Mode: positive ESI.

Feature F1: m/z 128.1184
128.1184 | 13.6 (C6H14N3+ (precursor))
112.0951 | 6.1
111.0918 | 100.0 (C6H11N2+ loss of NH3)
87.0918 | 4.5 (C4H11N2+ loss of C2H3N)
86.0601 | 8.1
85.0761 | 26.8 (C4H9N2+ loss of C2H5N)
84.0808 | 5.0 (C5H10N+ loss of CH4N2)
83.0604 | 11.6 (C4H7N2+ loss of C2H7N)
82.0653 | 9.9 (C5H8N+ loss of CH6N2)
71.0494 | 4.4
70.0654 | 44.8 (C4H8N+ loss of C2H6N2)
60.0448 | 19.1
59.0608 | 24.2 (C2H7N2+ loss of C4H7N)
58.0656 | 6.2 (C3H8N+ loss of C3H6N2)
Interpretation: Ion formula C6H14N3+; adduct and structure open. RT 411 s.
Possible structures for C6H13N3 [M+H]+ (probability): 10% 2-(2-methyl-4,5-dihydroimidazol-1-yl)ethanamine, CC1=NCCN1CCN; 90% other

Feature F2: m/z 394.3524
376.6764 | 4.8
341.6534 | 4.2
285.7272 | 4.6
275.8754 | 4.3
196.1268 | 5.7
195.1231 | 93.7 (C8H19O5+ loss of C13H29N)
184.8889 | 8.8
177.1122 | 4.9
164.8118 | 5.2
158.9643 | 6.2
151.0965 | 9.4 (C6H15O4+)
133.0862 | 51.5
122.9246 | 4.3
108.8550 | 4.5
107.0704 | 6.8 (C4H11O3+)
90.9767 | 25.0
89.0597 | 100.0
Interpretation: Ion C21H48NO5+, likely [M+NH4]+ of C21H44O5; structure open. RT 410 s.
Possible structures for C21H44O5 [M+NH4]+ (probability): 13% 2-[2-[2-(2-tridecoxyethoxy)ethoxy]ethoxy]ethanol, CCCCCCCCCCCCCOCCOCCOCCOCCO; 6% 2-[2-[2-(2-tridecan-7-yloxyethoxy)ethoxy]ethoxy]ethanol, CCCCCCC(CCCCCC)OCCOCCOCCOCCO; 4% CCCCCCCCCCCC(C)OCCOCCOCCOCCO (in silico); 77% other

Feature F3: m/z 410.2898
410.2897 | 63.6 (C23H40NO5+ (precursor))
356.2660 | 10.3
355.2635 | 15.0
189.1641 | 14.2 (C14H21+)
145.0497 | 11.6 (C6H9O4+)
144.1020 | 8.5 (C7H14NO2+)
133.1014 | 10.3 (C10H13+)
119.0857 | 13.5 (C9H11+)
109.1012 | 8.1 (C8H13+)
107.0855 | 6.1 (C8H11+)
95.0854 | 6.7 (C7H11+)
93.0699 | 6.3 (C7H9+)
91.0542 | 5.0 (C7H7+)
86.0317 | 4.7
85.0285 | 100.0 (C4H5O2+)
81.0700 | 6.9 (C6H9+)
69.0701 | 4.4 (C5H9+)
67.0546 | 6.0 (C5H7+)
60.0812 | 18.1 (C3H10N+)
Interpretation: [M+H]+ of CAR 16:3;O, C23H39NO5 (rule-based lipid annotation). RT 262 s.

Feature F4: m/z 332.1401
332.1401 | 100.0 (C17H19FN3O3+ (precursor))
322.2337 | 4.7
321.9576 | 5.3
288.1499 | 22.9 (C16H19FN3O+ loss of CO2)
275.9223 | 4.9
245.1086 | 7.7 (C14H14FN2O+ loss of C3H5NO2)
238.0108 | 4.1
228.8577 | 4.3
149.0597 | 13.5 (C9H9O2+ loss of C8H10FN3O)
128.9535 | 16.0
126.0220 | 7.5
123.1167 | 5.8 (C9H15+)
95.0855 | 4.6 (C7H11+)
90.9765 | 6.0
85.9146 | 4.1
81.0699 | 6.4 (C6H9+)
80.9479 | 4.8
52.9230 | 3.5
51.9862 | 3.9
Interpretation: Ion C17H19FN3O3+, likely [M+H]+ of C17H18FN3O3; structure open. Class: Quinolines and derivatives. RT 339 s.

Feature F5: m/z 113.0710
113.0710 | 100.0 (C5H9N2O+ (precursor))
98.0073 | 8.3
97.0761 | 8.0
96.0807 | 15.5
96.0637 | 3.9
95.0603 | 35.9 (C5H7N2+ loss of H2O)
91.8907 | 3.1
90.0007 | 8.3
89.0019 | 22.4
85.0760 | 10.4 (C4H9N2+ loss of CO)
83.0604 | 75.1 (C4H7N2+ loss of CH2O)
73.0763 | 3.5
72.0810 | 8.6
71.0606 | 13.2 (C3H7N2+ loss of C2H2O)
71.0294 | 3.0
70.0654 | 29.0 (C4H8N+ loss of HNCO)
69.0702 | 3.1
69.0450 | 37.4 (C3H5N2+ loss of C2H4O)
68.0498 | 6.3 (C4H6N+ loss of CH3NO)
58.0655 | 14.7 (C3H8N+ loss of C2HNO)
56.0499 | 6.5 (C3H6N+ loss of C2H3NO)
54.0343 | 8.4 (C3H4N+ loss of C2H5NO)
Interpretation: Ion C5H9N2O+, likely [M+H]+ of C5H8N2O; structure open. RT 419 s.

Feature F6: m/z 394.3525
196.1269 | 9.8
195.1231 | 100.0 (C8H19O5+ loss of C13H29N)
151.0966 | 4.8 (C6H15O4+)
133.0861 | 48.6
107.0705 | 6.7 (C4H11O3+)
90.9768 | 5.3
89.0597 | 96.1
Interpretation: Ion C21H48NO5+, likely [M+NH4]+ of C21H44O5; structure open. Class: Organooxygen compounds. RT 387 s.
Possible structures for C21H44O5 [M+NH4]+ (probability): 13% 2-[2-[2-(2-tridecoxyethoxy)ethoxy]ethoxy]ethanol, CCCCCCCCCCCCCOCCOCCOCCOCCO; 6% 2-[2-[2-(2-tridecan-7-yloxyethoxy)ethoxy]ethoxy]ethanol, CCCCCCC(CCCCCC)OCCOCCOCCOCCO; 4% CCCCCCCCCCCC(C)OCCOCCOCCOCCO (in silico); 77% other

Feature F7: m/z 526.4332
375.8809 | 4.4
328.2047 | 9.2
327.2011 | 32.0 (C14H31O8+ loss of C13H29N)
253.2833 | 4.3
177.1123 | 12.5
134.0896 | 8.1
133.0860 | 68.1
90.9765 | 7.7
89.0597 | 100.0
Interpretation: Ion C27H60NO8+, likely [M+NH4]+ of C27H56O8; structure open. Class: Organooxygen compounds. RT 384 s.
Possible structures for C27H56O8 [M+NH4]+ (probability): 19% CCCCCCCCCCCCCOCCOCCOCCOCCOCCOCCOCCO; 10% CCCCCCCCCCCC(C)OCCOCCOCCOCCOCCOCCOCCO (in silico); 71% other

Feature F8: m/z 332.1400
332.1404 | 100.0 (C17H19FN3O3+ (precursor))
288.1507 | 31.3 (C16H19FN3O+ loss of CO2)
264.8808 | 4.5
245.1087 | 10.5 (C14H14FN2O+ loss of C3H5NO2)
238.1991 | 6.0
149.0600 | 14.6
128.9537 | 14.8
126.0221 | 12.6
95.0856 | 5.5 (C7H11+)
93.9736 | 4.3
91.8909 | 8.5
75.9559 | 4.6
57.0197 | 3.8
Interpretation: Ion C17H19FN3O3+, likely [M+H]+ of C17H18FN3O3; structure open. RT 359 s.

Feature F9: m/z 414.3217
414.3209 | 42.1 (C23H44NO5+ (precursor))
378.2613 | 14.0
360.2520 | 12.4
271.2269 | 9.8 (C16H31O3+ loss of C7H13NO2)
217.1942 | 7.5
162.1124 | 8.2 (C7H16NO3+)
147.1169 | 10.4 (C11H15+)
144.1020 | 7.1 (C7H14NO2+)
135.1172 | 6.4 (C10H15+)
133.1015 | 11.2 (C10H13+)
119.0854 | 11.7 (C9H11+)
115.0868 | 10.4
113.0958 | 6.3 (C7H13O+)
107.0855 | 6.7 (C8H11+)
97.1012 | 8.6 (C7H13+)
95.0855 | 17.3 (C7H11+)
93.0698 | 7.3 (C7H9+)
85.1013 | 17.5 (C6H13+)
85.0285 | 100.0 (C4H5O2+)
81.0699 | 10.8 (C6H9+)
69.0701 | 9.3 (C5H9+)
60.0812 | 26.7 (C3H10N+)
Interpretation: [M+H]+ of CAR 16:1;O, C23H43NO5 (rule-based lipid annotation). RT 268 s.

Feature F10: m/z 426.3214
374.2768 | 7.7
373.2736 | 30.5 (C24H37O3+ loss of 2 H2O + NH3)
356.2665 | 22.7
355.2630 | 100.0 (C24H35O2+ loss of H9NO3)
353.2479 | 4.5
337.2508 | 6.9
245.1538 | 5.1
213.1639 | 6.9 (C16H21+)
199.1485 | 6.3 (C15H19+)
165.0912 | 7.7
161.1322 | 4.4 (C12H17+)
159.1168 | 5.9 (C12H15+)
147.1170 | 5.2 (C11H15+)
147.0769 | 6.9
145.1012 | 4.7 (C11H13+)
133.1014 | 6.6 (C10H13+)
130.0501 | 12.5
129.0660 | 9.1
109.1013 | 4.8
107.0855 | 5.6 (C8H11+)
95.0855 | 6.2 (C7H11+)
81.0700 | 9.2 (C6H9+)
Interpretation: Tentative: cholic acid (C24H40O5, [M+NH4]+), CC(CCC(=O)O)C1CCC2C3C(O)CC4CC(O)CCC4(C)C3CC(O)C12C, or a close isomer. RT 280 s.

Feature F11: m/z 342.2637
342.2637 | 27.4 (C19H36NO4+ (precursor))
283.1902 | 8.9 (C16H27O4+ loss of C3H9N)
181.1588 | 4.5 (C12H21O+ loss of C7H15NO3)
85.0284 | 100.0 (C4H5O2+)
60.0812 | 10.3 (C3H10N+)
Interpretation: Lipid: CAR 12:1 (C19H35NO4, [M+H]+). The chain is known only by its carbons and double bonds. RT 264 s.

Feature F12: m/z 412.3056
412.3055 | 55.1 (C23H42NO5+ (precursor))
145.0497 | 5.6 (C6H9O4+)
144.1020 | 5.4 (C7H14NO2+)
121.1013 | 5.4 (C9H13+)
109.1013 | 6.5 (C8H13+)
107.0855 | 4.1 (C8H11+)
95.0855 | 6.9 (C7H11+)
86.0318 | 4.1
85.0285 | 100.0 (C4H5O2+)
81.0700 | 8.6 (C6H9+)
69.0701 | 4.0 (C5H9+)
67.0545 | 6.7 (C5H7+)
60.0812 | 16.8 (C3H10N+)
Interpretation: Level 3: CAR 16:2;O | C23H41NO5 | [M+H]+. RT 266 s.

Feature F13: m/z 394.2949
394.2948 | 63.4 (C23H40NO4+ (precursor))
378.2654 | 4.4
377.2624 | 16.2
376.2593 | 37.7
215.1798 | 6.9 (C16H23+ loss of C7H17NO4)
155.0702 | 8.1 (C8H11O3+)
145.1011 | 12.1 (C11H13+)
144.1021 | 7.7 (C7H14NO2+)
135.1170 | 6.7 (C10H15+)
123.1168 | 5.5 (C9H15+)
121.1012 | 4.6 (C9H13+)
109.1013 | 12.4 (C8H13+)
107.0854 | 4.8 (C8H11+)
95.0855 | 13.1 (C7H11+)
93.0699 | 5.2 (C7H9+)
86.0317 | 5.8
85.0285 | 100.0 (C4H5O2+)
81.0700 | 15.5 (C6H9+)
69.0701 | 4.3 (C5H9+)
67.0545 | 10.4 (C5H7+)
60.0812 | 17.6 (C3H10N+)
Interpretation: Ion formula C23H40NO4+; adduct and structure open. RT 279 s.

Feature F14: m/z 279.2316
279.2317 | 31.2 (C18H31O2+ (precursor))
225.1022 | 10.0
216.9510 | 7.7
173.1328 | 10.2
161.1324 | 5.9 (C12H17+ loss of C6H14O2)
149.1326 | 7.2 (C11H17+ loss of C7H14O2)
149.0234 | 13.0
147.1169 | 8.6 (C11H15+ loss of C7H16O2)
137.1329 | 10.8 (C10H17+ loss of C8H14O2)
135.1169 | 8.0 (C10H15+ loss of C8H16O2)
133.1013 | 6.0 (C10H13+ loss of C8H18O2)
131.0859 | 7.8 (C10H11+ loss of C8H20O2)
123.1169 | 24.0 (C9H15+ loss of C9H16O2)
121.1013 | 11.2 (C9H13+ loss of C9H18O2)
109.1012 | 42.4 (C8H13+ loss of C10H18O2)
107.0856 | 14.1 (C8H11+ loss of C10H20O2)
95.0855 | 96.5 (C7H11+ loss of C11H20O2)
93.0699 | 10.3 (C7H9+ loss of C11H22O2)
82.0733 | 6.2
81.0700 | 100.0 (C6H9+ loss of C12H22O2)
69.0702 | 8.9 (C5H9+)
67.0545 | 74.0 (C5H7+)
Interpretation: Ion formula C18H31O2+; adduct and structure open. RT 265 s.

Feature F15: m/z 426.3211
374.2769 | 9.4
373.2734 | 29.5 (C24H37O3+ loss of 2 H2O + NH3)
356.2664 | 30.2
355.2629 | 100.0 (C24H35O2+ loss of H9NO3)
337.2523 | 6.6 (C24H33O+ loss of H11NO4)
319.2420 | 5.5
245.1535 | 6.7
213.1639 | 7.4 (C16H21+)
199.1485 | 4.0 (C15H19+)
159.1168 | 6.1 (C12H15+)
145.1013 | 4.1 (C11H13+)
Interpretation: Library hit: cholic acid; C24H40O5; [M+NH4]+; C12(C)C(O)CC3C(C(O)CC4CC(O)CCC43C)C1CCC2C(C)CCC(=O)O. RT 269 s.

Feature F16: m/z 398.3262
398.3260 | 29.7 (C23H44NO4+ (precursor))
339.2525 | 4.0 (C20H35O4+ loss of C3H9N)
85.0285 | 100.0 (C4H5O2+)
60.0812 | 11.6 (C3H10N+)
Interpretation: Lipid: CAR 16:1 (C23H43NO4, [M+H]+). RT 317 s.

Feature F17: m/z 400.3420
400.3424 | 33.5 (C23H46NO4+ (precursor))
297.2979 | 4.9
296.2946 | 4.2 (C19H38NO+ loss of C4H8O3)
144.1023 | 4.7 (C7H14NO2+)
128.9538 | 5.6
95.0854 | 5.9 (C7H11+)
86.0318 | 6.0
85.0285 | 100.0 (C4H5O2+)
60.0812 | 11.4 (C3H10N+)
Interpretation: Ion formula C23H46NO4+; adduct and structure open. RT 315 s.

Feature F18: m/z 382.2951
382.2948 | 43.5 (C22H40NO4+ (precursor))
323.2216 | 5.5 (C19H31O4+ loss of C3H9N)
221.1906 | 4.6 (C15H25O+ loss of C7H15NO3)
203.1791 | 6.3 (C15H23+ loss of C7H17NO4)
162.1126 | 4.7 (C7H16NO3+)
162.0221 | 7.0
145.1013 | 4.4 (C11H13+)
109.1014 | 11.2 (C8H13+)
107.0857 | 4.3 (C8H11+)
105.0700 | 5.3 (C8H9+)
99.0441 | 4.1 (C5H7O2+)
95.0855 | 13.1 (C7H11+)
91.8910 | 8.9
90.9766 | 14.7
85.0285 | 100.0 (C4H5O2+)
81.0701 | 15.4 (C6H9+)
69.0701 | 10.1 (C5H9+)
60.0812 | 15.1 (C3H10N+)
Interpretation: acylcarnitine; CAR 15:2; C22H39NO4; [M+H]+. The chain is known only by its carbons and double bonds. RT 283 s.

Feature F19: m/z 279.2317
279.2319 | 22.9 (C18H31O2+ (precursor))
219.1745 | 16.3 (C15H23O+ loss of C3H8O)
149.0237 | 8.6
137.1328 | 12.5 (C10H17+ loss of C8H14O2)
135.1169 | 6.1 (C10H15+ loss of C8H16O2)
123.1169 | 45.5 (C9H15+ loss of C9H16O2)
121.1013 | 9.8 (C9H13+ loss of C9H18O2)
110.1047 | 9.2
109.1013 | 76.6 (C8H13+ loss of C10H18O2)
107.0855 | 7.3 (C8H11+ loss of C10H20O2)
95.0855 | 96.7 (C7H11+ loss of C11H20O2)
93.0698 | 6.9 (C7H9+ loss of C11H22O2)
91.8920 | 6.2
90.9766 | 14.9
83.0856 | 7.2 (C6H11+ loss of C12H20O2)
82.9450 | 7.0
81.0700 | 100.0 (C6H9+ loss of C12H22O2)
80.9479 | 14.9
69.0702 | 7.2 (C5H9+)
67.0545 | 63.0 (C5H7+)
64.9778 | 8.2
55.0547 | 7.5 (C4H7+)
Interpretation: Ion formula C18H31O2+; adduct and structure open. RT 318 s.

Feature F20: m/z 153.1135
153.1136 | 62.0 (C7H13N4+ (precursor))
136.0872 | 21.3 (C7H10N3+ loss of NH3)
126.1028 | 5.2 (C6H12N3+ loss of HCN)
114.1027 | 4.5 (C5H12N3+ loss of C2HN)
113.1075 | 5.0 (C6H13N2+ loss of CN2)
113.0903 | 5.0
112.0870 | 100.0 (C5H10N3+ loss of C2H3N)
111.0918 | 32.5 (C6H11N2+ loss of CH2N2)
111.0792 | 15.6
110.0714 | 20.8 (C5H8N3+ loss of C2H5N)
109.0762 | 6.7 (C6H9N2+ loss of CH4N2)
100.0139 | 5.8
98.0071 | 5.7
95.0603 | 16.5 (C5H7N2+ loss of C2H6N2)
89.0020 | 21.0
88.0042 | 13.2
85.0761 | 15.1 (C4H9N2+ loss of C3H4N2)
83.0604 | 5.5 (C4H7N2+ loss of C3H6N2)
72.0810 | 6.2 (C4H10N+ loss of C3H3N3)
71.0607 | 9.0 (C3H7N2+ loss of C4H6N2)
70.0654 | 19.4 (C4H8N+ loss of C3H5N3)
68.0497 | 4.3 (C4H6N+ loss of C3H7N3)
Interpretation: Ion formula C7H13N4+; adduct and structure open. RT 421 s.

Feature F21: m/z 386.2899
386.2903 | 100.0 (C21H40NO5+ (precursor))
268.2631 | 59.4 (C17H34NO+ loss of C4H6O4)
231.1236 | 26.3 (C11H19O5+ loss of C10H21N)
230.1160 | 13.2
229.1079 | 40.2 (C11H17O5+ loss of C10H23N)
183.1747 | 23.3 (C12H23O+)
165.1638 | 21.3 (C12H21+)
156.0114 | 22.2
144.1021 | 10.1 (C7H14NO2+)
126.0221 | 12.6
123.1168 | 14.5 (C9H15+)
109.1013 | 81.7 (C8H13+)
97.1011 | 12.2 (C7H13+)
96.0887 | 7.8
95.0856 | 90.0 (C7H11+)
91.8903 | 9.6
89.0597 | 13.3
85.0284 | 72.9 (C4H5O2+)
83.0856 | 28.7 (C6H11+)
81.0700 | 30.8 (C6H9+)
67.0545 | 23.3 (C5H7+)
60.0811 | 30.7 (C3H10N+)
Interpretation: Fragments are those of a acylcarnitine. Mass fits CAR 14:1;O, C21H39NO5, as [M+H]+. Only the carbons, unsaturation and extra oxygens of the chain are known. RT 272 s.

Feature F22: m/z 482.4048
450.3174 | 4.8
437.2184 | 6.8
363.1823 | 6.8
283.1750 | 58.3 (C12H27O7+ loss of C13H29N)
271.2860 | 5.5
241.2361 | 6.4
240.2322 | 80.8 (C15H30NO+)
226.1796 | 8.7 (C13H24NO2+)
198.9895 | 8.1
195.1232 | 7.1 (C8H19O5+)
177.1123 | 17.8
133.0861 | 66.6
91.8917 | 9.7
90.9768 | 9.2
89.0597 | 100.0
81.0698 | 5.3 (C6H9+)
74.1076 | 4.6
63.0421 | 4.9
Interpretation: Ion formula C25H56NO7+; adduct and structure open. RT 394 s.

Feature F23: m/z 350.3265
338.9413 | 4.2
315.2794 | 8.2
314.2771 | 29.7
156.1873 | 4.1
152.0998 | 6.6
151.0966 | 100.0 (C6H15O4+ loss of C13H29N)
133.0862 | 11.2
112.0283 | 5.1
95.0854 | 5.9 (C7H11+)
91.8911 | 8.4
90.9767 | 13.8
89.0597 | 73.0
85.1012 | 6.6 (C6H13+)
83.0857 | 7.1 (C6H11+)
81.0699 | 5.0 (C6H9+)
72.0891 | 4.0
71.0858 | 14.3 (C5H11+)
69.0700 | 6.6 (C5H9+)
67.0546 | 4.6 (C5H7+)
57.0704 | 11.6 (C4H9+)
Interpretation: Ion C19H44NO4+, likely [M+NH4]+ of C19H40O4; structure open. RT 394 s.
Possible structures for C19H40O4 [M+NH4]+ (probability): 50% 2-[2-(2-tridecoxyethoxy)ethoxy]ethanol, CCCCCCCCCCCCCOCCOCCOCCO; 9% 2-[2-(2-tridecan-2-yloxyethoxy)ethoxy]ethanol, CCCCCCCCCCCC(C)OCCOCCOCCO; 41% other

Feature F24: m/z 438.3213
85.0285 | 100.0 (C4H5O2+)
60.0812 | 13.6 (C3H10N+)
Interpretation: CAR 18:3;O, C25H43NO5, [M+H]+; acylcarnitine by its class-specific fragments. RT 276 s.

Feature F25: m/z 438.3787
240.1524 | 7.8
239.1488 | 55.7 (C10H23O6+ loss of C13H29N)
195.1228 | 5.8 (C8H19O5+)
177.1122 | 8.3
151.0966 | 5.0 (C6H15O4+)
134.0894 | 5.3
133.0861 | 60.7
90.9766 | 14.1
90.0631 | 5.6
89.0597 | 100.0
Interpretation: Ion C23H52NO6+, likely [M+NH4]+ of C23H48O6; structure open. RT 386 s.
Possible structures for C23H48O6 [M+NH4]+ (probability): 13% 2-[2-[2-[2-(2-tridecoxyethoxy)ethoxy]ethoxy]ethoxy]ethanol, CCCCCCCCCCCCCOCCOCCOCCOCCOCCO; 8% CCCCCCCCCCCC(C)OCCOCCOCCOCCOCCO (in silico); 3% CCCCCCCC(CCCCC)OCCOCCOCCOCCOCCO; 76% other

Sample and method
Organism: Homo sapiens
Mass spectrometer: Q Exactive
Preparation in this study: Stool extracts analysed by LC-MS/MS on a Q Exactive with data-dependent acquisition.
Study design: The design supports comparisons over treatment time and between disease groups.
Material: feces
Time: week 6
Clinical group: Crohn's disease
Title: Untargeted Metabolomics Samples UCSD
